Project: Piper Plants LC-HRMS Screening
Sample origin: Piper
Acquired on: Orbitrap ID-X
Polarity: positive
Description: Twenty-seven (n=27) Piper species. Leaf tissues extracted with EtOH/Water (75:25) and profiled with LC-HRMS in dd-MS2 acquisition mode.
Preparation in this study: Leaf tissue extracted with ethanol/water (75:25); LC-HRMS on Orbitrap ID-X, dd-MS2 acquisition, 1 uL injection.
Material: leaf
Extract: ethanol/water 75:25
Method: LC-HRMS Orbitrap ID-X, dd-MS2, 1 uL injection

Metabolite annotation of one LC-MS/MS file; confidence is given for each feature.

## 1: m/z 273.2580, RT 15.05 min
1. Mz 67.0542 Int 309 (C5H7+)
2. Mz 69.0698 Int 459 (C5H9+)
3. Mz 79.0541 Int 164 (C6H7+)
4. Mz 81.0698 Int 961 (C6H9+)
5. Mz 93.0698 Int 547 (C7H9+)
6. Mz 95.0855 Int 1000 (C7H11+)
7. Mz 105.0698 Int 345 (C8H9+)
8. Mz 107.0855 Int 812 (C8H11+)
9. Mz 109.1012 Int 845 (C8H13+)
10. Mz 119.0856 Int 347 (C9H11+)
11. Mz 121.1012 Int 675 (C9H13+)
12. Mz 123.1168 Int 563 (C9H15+)
13. Mz 133.1013 Int 232 (C10H13+)
14. Mz 135.1169 Int 385 (C10H15+)
15. Mz 147.1169 Int 253 (C11H15+)
16. Mz 149.1326 Int 416 (C11H17+)
17. Mz 161.1325 Int 389 (C12H17+)
18. Mz 163.1483 Int 191 (C12H19+)
Call: The ion is C20H33+. Estimated probability 1.00.

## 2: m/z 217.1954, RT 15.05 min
1. Mz 55.0541 Int 266 (C4H7+)
2. Mz 67.0540 Int 524 (C5H7+)
3. Mz 69.0697 Int 304 (C5H9+)
4. Mz 79.0540 Int 225 (C6H7+)
5. Mz 81.0696 Int 668 (C6H9+)
6. Mz 91.0540 Int 315 (C7H7+)
7. Mz 93.0697 Int 453 (C7H9+)
8. Mz 95.0853 Int 1000 (C7H11+)
9. Mz 105.0697 Int 965 (C8H9+)
10. Mz 107.0854 Int 495 (C8H11+)
11. Mz 109.1010 Int 859 (C8H13+)
12. Mz 119.0855 Int 796 (C9H11+ (C7H14 lost))
13. Mz 121.1011 Int 297 (C9H13+ (C7H12 lost))
14. Mz 123.1167 Int 243 (C9H15+ (C7H10 lost))
15. Mz 133.1012 Int 430 (C10H13+ (C6H12 lost))
16. Mz 135.1169 Int 144 (C10H15+ (C6H10 lost))
17. Mz 147.1169 Int 309 (C11H15+ (C5H10 lost))
18. Mz 161.1326 Int 479 (C12H17+ (C4H8 lost))
Call: The ion is C16H25+. Estimated probability 1.00.

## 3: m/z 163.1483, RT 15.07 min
1. Mz 55.0542 Int 380 (C4H7+)
2. Mz 67.0541 Int 262 (C5H7+ (C7H12 lost))
3. Mz 69.0698 Int 443 (C5H9+ (C7H10 lost))
4. Mz 71.9406 Int 94
5. Mz 79.0541 Int 1000 (C6H7+ (C6H12 lost))
6. Mz 80.9302 Int 190
7. Mz 81.0698 Int 505 (C6H9+ (C6H10 lost))
8. Mz 91.0542 Int 554 (C7H7+ (C5H12 lost))
9. Mz 93.0698 Int 723 (C7H9+ (C5H10 lost))
10. Mz 95.0492 Int 171
11. Mz 95.0855 Int 340 (C7H11+ (C5H8 lost))
12. Mz 103.0543 Int 94
13. Mz 105.0699 Int 548 (C8H9+ (C4H10 lost))
14. Mz 107.0855 Int 995 (C8H11+ (C4H8 lost))
15. Mz 109.0648 Int 101
16. Mz 119.0858 Int 76 (C9H11+ (C3H8 lost))
17. Mz 121.1013 Int 268 (C9H13+ (C3H6 lost))
18. Mz 135.0442 Int 101
Call: The ion is C12H19+. Estimated probability 0.99.

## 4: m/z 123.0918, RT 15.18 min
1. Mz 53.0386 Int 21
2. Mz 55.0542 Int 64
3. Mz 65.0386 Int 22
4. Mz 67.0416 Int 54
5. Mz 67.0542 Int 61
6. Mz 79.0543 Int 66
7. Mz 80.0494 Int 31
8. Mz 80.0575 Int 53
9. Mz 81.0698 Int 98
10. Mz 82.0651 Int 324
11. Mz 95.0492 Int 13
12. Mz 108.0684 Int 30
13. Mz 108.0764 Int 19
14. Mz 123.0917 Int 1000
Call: No confident match or formula.

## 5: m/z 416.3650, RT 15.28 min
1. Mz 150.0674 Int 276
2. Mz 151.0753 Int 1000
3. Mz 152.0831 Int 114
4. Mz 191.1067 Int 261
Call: Unassigned.

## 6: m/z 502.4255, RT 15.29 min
1. Mz 81.0697 Int 382 (C6H9+)
2. Mz 93.0696 Int 120 (C7H9+)
3. Mz 95.0853 Int 369 (C7H11+)
4. Mz 105.0697 Int 169 (C8H9+)
5. Mz 107.0856 Int 255 (C8H11+)
6. Mz 109.1011 Int 209 (C8H13+)
7. Mz 119.0855 Int 206 (C9H11+)
8. Mz 121.1011 Int 157 (C9H13+)
9. Mz 123.1166 Int 127 (C9H15+)
10. Mz 133.1014 Int 218 (C10H13+)
11. Mz 135.1167 Int 139 (C10H15+)
12. Mz 145.1013 Int 354 (C11H13+)
13. Mz 147.1171 Int 259 (C11H15+)
14. Mz 159.1169 Int 375 (C12H15+)
15. Mz 161.1325 Int 398 (C12H17+)
16. Mz 173.1329 Int 141 (C13H17+)
17. Mz 201.1639 Int 1000 (C15H21+)
18. Mz 203.1797 Int 446 (C15H23+)
Call: The ion is C32H56NO3+. Estimated probability 1.00.

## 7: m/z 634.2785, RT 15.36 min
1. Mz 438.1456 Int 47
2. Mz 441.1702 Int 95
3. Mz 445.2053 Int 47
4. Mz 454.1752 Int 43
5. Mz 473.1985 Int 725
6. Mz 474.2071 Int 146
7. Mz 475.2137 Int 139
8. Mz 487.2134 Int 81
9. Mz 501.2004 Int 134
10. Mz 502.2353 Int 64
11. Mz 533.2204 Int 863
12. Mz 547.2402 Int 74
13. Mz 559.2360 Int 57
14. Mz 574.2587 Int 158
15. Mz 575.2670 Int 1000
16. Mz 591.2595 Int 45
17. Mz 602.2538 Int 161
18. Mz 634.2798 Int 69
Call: Not annotated.

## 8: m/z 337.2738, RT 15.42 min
1. Mz 67.0541 Int 844 (C5H7+)
2. Mz 69.0697 Int 382 (C5H9+)
3. Mz 79.0541 Int 237 (C6H7+)
4. Mz 81.0697 Int 1000 (C6H9+)
5. Mz 83.0854 Int 238 (C6H11+)
6. Mz 91.0541 Int 138 (C7H7+)
7. Mz 93.0698 Int 263 (C7H9+)
8. Mz 95.0854 Int 863 (C7H11+)
9. Mz 105.0696 Int 160 (C8H9+)
10. Mz 107.0854 Int 213 (C8H11+)
11. Mz 109.1011 Int 358 (C8H13+)
12. Mz 119.0854 Int 172 (C9H11+)
13. Mz 121.1012 Int 263 (C9H13+)
14. Mz 123.1169 Int 139 (C9H15+)
15. Mz 133.1012 Int 212 (C10H13+)
16. Mz 135.1168 Int 121 (C10H15+)
17. Mz 147.1170 Int 145 (C11H15+)
18. Mz 161.1325 Int 111 (C12H17+)
Call: The ion is C21H37O3+. Estimated probability 1.00.

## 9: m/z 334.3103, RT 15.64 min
1. Mz 67.0539 Int 940 (C5H7+)
2. Mz 69.0696 Int 522 (C5H9+)
3. Mz 79.0539 Int 239 (C6H7+)
4. Mz 81.0331 Int 236 (C5H5O+)
5. Mz 81.0695 Int 1000 (C6H9+)
6. Mz 83.0852 Int 233 (C6H11+)
7. Mz 93.0695 Int 298 (C7H9+)
8. Mz 95.0852 Int 842 (C7H11+)
9. Mz 97.1008 Int 129 (C7H13+)
10. Mz 98.0597 Int 125 (C5H8NO+)
11. Mz 107.0852 Int 196 (C8H11+)
12. Mz 109.1008 Int 399 (C8H13+)
13. Mz 110.0598 Int 117 (C6H8NO+)
14. Mz 121.1009 Int 214 (C9H13+)
15. Mz 123.1165 Int 123 (C9H15+)
16. Mz 135.1166 Int 136 (C10H15+)
17. Mz 154.1223 Int 128 (C9H16NO+)
18. Mz 334.3105 Int 341 (C22H40NO+ (precursor))
Call: The ion is C22H40NO+. Class: Fatty Acyls. Estimated probability 1.00.

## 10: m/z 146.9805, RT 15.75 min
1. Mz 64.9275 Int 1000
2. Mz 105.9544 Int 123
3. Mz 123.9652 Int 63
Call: Unassigned.

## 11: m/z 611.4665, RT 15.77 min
1. Mz 79.0541 Int 520 (C6H7+)
2. Mz 81.0698 Int 958 (C6H9+)
3. Mz 93.0698 Int 898 (C7H9+)
4. Mz 95.0854 Int 1000 (C7H11+)
5. Mz 107.0855 Int 532 (C8H11+)
6. Mz 109.1012 Int 596 (C8H13+)
7. Mz 119.0855 Int 655 (C9H11+)
8. Mz 121.1012 Int 680 (C9H13+)
9. Mz 131.0856 Int 534 (C10H11+)
10. Mz 133.1013 Int 753 (C10H13+)
11. Mz 135.1170 Int 603 (C10H15+)
12. Mz 145.1013 Int 603 (C11H13+)
13. Mz 147.1170 Int 704 (C11H15+)
14. Mz 159.1171 Int 611 (C12H15+)
15. Mz 173.1329 Int 537 (C13H17+)
16. Mz 259.2064 Int 689 (C18H27O+)
17. Mz 282.2805 Int 569
18. Mz 311.3148 Int 590
Call: Level 3: related to DG 36:6, with -H2 (-2.0157 Da). Formula C39H62O5, [M+H]+. Probably two fewer hydrogens (one more ring or double bond); the site is not known. The scaffold is a hypothesis.

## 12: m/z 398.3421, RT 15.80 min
1. Mz 81.0184 Int 310
2. Mz 81.0698 Int 332 (C6H9+)
3. Mz 93.0696 Int 201 (C7H9+)
4. Mz 95.0855 Int 268 (C7H11+)
5. Mz 105.0698 Int 174 (C8H9+)
6. Mz 107.0854 Int 210 (C8H11+)
7. Mz 109.1012 Int 316 (C8H13+)
8. Mz 119.0855 Int 118 (C9H11+)
9. Mz 121.1009 Int 146 (C9H13+)
10. Mz 123.1169 Int 147 (C9H15+)
11. Mz 133.1012 Int 269 (C10H13+)
12. Mz 135.1171 Int 345 (C10H15+)
13. Mz 147.1169 Int 431 (C11H15+)
14. Mz 149.1327 Int 167 (C11H17+)
15. Mz 161.1333 Int 141 (C12H17+)
16. Mz 194.1157 Int 148
17. Mz 203.1798 Int 1000 (C15H23+)
18. Mz 339.3050 Int 133 (C25H39+ (C2H5NO lost))
Call: The ion is C27H44NO+. Estimated probability 0.93.

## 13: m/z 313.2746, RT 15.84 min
1. Mz 67.0540 Int 570 (C5H7+)
2. Mz 69.0697 Int 382 (C5H9+)
3. Mz 71.0853 Int 1000 (C5H11+)
4. Mz 79.0539 Int 66 (C6H7+)
5. Mz 81.0697 Int 715 (C6H9+)
6. Mz 83.0855 Int 295 (C6H11+)
7. Mz 85.1011 Int 438 (C6H13+)
8. Mz 89.0594 Int 142
9. Mz 93.0699 Int 76 (C7H9+)
10. Mz 95.0854 Int 883 (C7H11+)
11. Mz 97.1010 Int 226 (C7H13+)
12. Mz 103.0753 Int 93 (C5H11O2+)
13. Mz 109.1010 Int 439 (C8H13+)
14. Mz 117.0903 Int 58 (C6H13O2+)
15. Mz 123.1170 Int 61 (C9H15+)
16. Mz 149.1321 Int 55 (C11H17+)
17. Mz 154.1228 Int 176
18. Mz 278.8756 Int 48
Call: The ion is C19H37O3+. Class: Glycerolipids. Estimated probability 1.00.

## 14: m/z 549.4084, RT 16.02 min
1. Mz 81.0697 Int 303 (C6H9+)
2. Mz 93.0696 Int 380 (C7H9+)
3. Mz 95.0853 Int 351 (C7H11+)
4. Mz 105.0696 Int 382 (C8H9+)
5. Mz 107.0854 Int 511 (C8H11+)
6. Mz 109.1010 Int 478 (C8H13+)
7. Mz 119.0854 Int 774 (C9H11+)
8. Mz 121.1010 Int 562 (C9H13+)
9. Mz 133.1011 Int 1000 (C10H13+)
10. Mz 135.1168 Int 658 (C10H15+)
11. Mz 145.1012 Int 703 (C11H13+)
12. Mz 147.1169 Int 322 (C11H15+)
13. Mz 157.1012 Int 481 (C12H13+)
14. Mz 159.1169 Int 353 (C12H15+)
15. Mz 171.1170 Int 343 (C13H15+)
16. Mz 173.1326 Int 396 (C13H17+)
17. Mz 187.1482 Int 302 (C14H19+)
18. Mz 209.1328 Int 302 (C16H17+)
Call: Ion formula probably C40H53O+. Estimated probability 0.66.

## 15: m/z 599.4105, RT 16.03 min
1. Mz 81.0697 Int 519 (C6H9+)
2. Mz 85.0646 Int 347
3. Mz 93.0697 Int 578 (C7H9+)
4. Mz 95.0854 Int 256 (C7H11+)
5. Mz 105.0697 Int 724 (C8H9+)
6. Mz 107.0854 Int 547 (C8H11+)
7. Mz 109.1011 Int 412 (C8H13+)
8. Mz 119.0854 Int 1000 (C9H11+)
9. Mz 121.1010 Int 885 (C9H13+)
10. Mz 133.1011 Int 675 (C10H13+)
11. Mz 143.0855 Int 262 (C11H11+)
12. Mz 145.1012 Int 840 (C11H13+)
13. Mz 147.1168 Int 716 (C11H15+)
14. Mz 157.1011 Int 561 (C12H13+)
15. Mz 159.1169 Int 474 (C12H15+)
16. Mz 171.1173 Int 426 (C13H15+)
17. Mz 173.1327 Int 285 (C13H17+)
18. Mz 185.1326 Int 262 (C14H17+)
Call: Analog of Astaxanthin (CC(C=CC=C(C)C=CC1C(C)C(=O)C(=O)CC1(C)C)=CC=CC=C(C)C=CC=C(C)C=CC1C(C)C(=O)C(=O)CC1(C)C); mass difference +2.0157, +H2. Ion C40H55O4+, neutral C40H54O4. Probably two more hydrogens (a reduced form); the site is not known. The scaffold is a hypothesis.

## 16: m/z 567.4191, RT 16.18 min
1. Mz 81.0698 Int 458 (C6H9+)
2. Mz 93.0698 Int 578 (C7H9+)
3. Mz 105.0698 Int 763 (C8H9+)
4. Mz 107.0854 Int 553 (C8H11+)
5. Mz 109.1011 Int 409 (C8H13+)
6. Mz 119.0855 Int 1000 (C9H11+)
7. Mz 121.1011 Int 773 (C9H13+)
8. Mz 131.0855 Int 307 (C10H11+)
9. Mz 133.1012 Int 772 (C10H13+)
10. Mz 135.1169 Int 329 (C10H15+)
11. Mz 143.0856 Int 300 (C11H11+)
12. Mz 145.1012 Int 911 (C11H13+)
13. Mz 147.1168 Int 593 (C11H15+)
14. Mz 157.1011 Int 545 (C12H13+)
15. Mz 159.1168 Int 443 (C12H15+)
16. Mz 171.1170 Int 311 (C13H15+)
17. Mz 173.1326 Int 340 (C13H17+)
18. Mz 197.1324 Int 306 (C15H17+)
Call: The ion is C40H55O2+. Estimated probability 1.00.

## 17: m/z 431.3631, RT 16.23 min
1. Mz 105.0334 Int 104 (C7H5O+)
2. Mz 147.0919 Int 74 (C9H11N2+)
3. Mz 148.0757 Int 1000 (C9H10NO+)
4. Mz 151.0755 Int 77 (C9H11O2+)
5. Mz 165.1024 Int 117 (C9H13N2O+)
6. Mz 167.0705 Int 217
7. Mz 220.0870 Int 87
8. Mz 309.3270 Int 81 (C20H41N2+)
9. Mz 310.3101 Int 75 (C20H40NO+)
10. Mz 313.1447 Int 53
Call: Likely formula C27H46N2O2 ([M+H]+, ion C27H47N2O2+). Estimated probability 0.95.

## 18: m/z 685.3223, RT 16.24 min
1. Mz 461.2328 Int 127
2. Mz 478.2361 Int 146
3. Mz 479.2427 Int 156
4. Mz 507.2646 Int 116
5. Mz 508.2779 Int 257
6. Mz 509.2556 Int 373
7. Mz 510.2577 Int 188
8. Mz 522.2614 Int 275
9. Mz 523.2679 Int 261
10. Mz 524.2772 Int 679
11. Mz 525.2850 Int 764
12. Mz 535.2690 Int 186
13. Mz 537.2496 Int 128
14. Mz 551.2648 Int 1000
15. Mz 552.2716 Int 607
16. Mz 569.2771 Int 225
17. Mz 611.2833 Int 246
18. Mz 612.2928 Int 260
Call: No confident match or formula.

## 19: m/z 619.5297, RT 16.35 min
1. Mz 79.0542 Int 190 (C6H7+)
2. Mz 81.0699 Int 725 (C6H9+)
3. Mz 93.0699 Int 262 (C7H9+)
4. Mz 95.0855 Int 759 (C7H11+)
5. Mz 107.0855 Int 280 (C8H11+)
6. Mz 109.1012 Int 526 (C8H13+)
7. Mz 121.1013 Int 309 (C9H13+)
8. Mz 123.1168 Int 233 (C9H15+)
9. Mz 133.1015 Int 180 (C10H13+)
10. Mz 135.1169 Int 343 (C10H15+)
11. Mz 145.1013 Int 188 (C11H13+)
12. Mz 149.1327 Int 196 (C11H17+)
13. Mz 159.1169 Int 203 (C12H15+)
14. Mz 173.1329 Int 199 (C13H17+)
15. Mz 243.2109 Int 215 (C18H27+)
16. Mz 261.2214 Int 877 (C18H29O+)
17. Mz 335.2581 Int 468 (C21H35O3+)
18. Mz 341.3047 Int 1000 (C21H41O3+)
Call: Likely formula C39H70O5 ([M+H]+, ion C39H71O5+). Estimated probability 0.99.

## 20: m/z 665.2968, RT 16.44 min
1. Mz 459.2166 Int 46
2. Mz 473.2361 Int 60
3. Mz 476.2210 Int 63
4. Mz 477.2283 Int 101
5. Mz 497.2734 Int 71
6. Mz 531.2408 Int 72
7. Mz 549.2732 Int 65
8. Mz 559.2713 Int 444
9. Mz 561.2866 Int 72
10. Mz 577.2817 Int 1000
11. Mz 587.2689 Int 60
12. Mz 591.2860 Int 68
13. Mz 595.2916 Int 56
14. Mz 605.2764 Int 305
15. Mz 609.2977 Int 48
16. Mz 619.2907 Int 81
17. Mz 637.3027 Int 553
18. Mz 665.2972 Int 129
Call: No annotation.
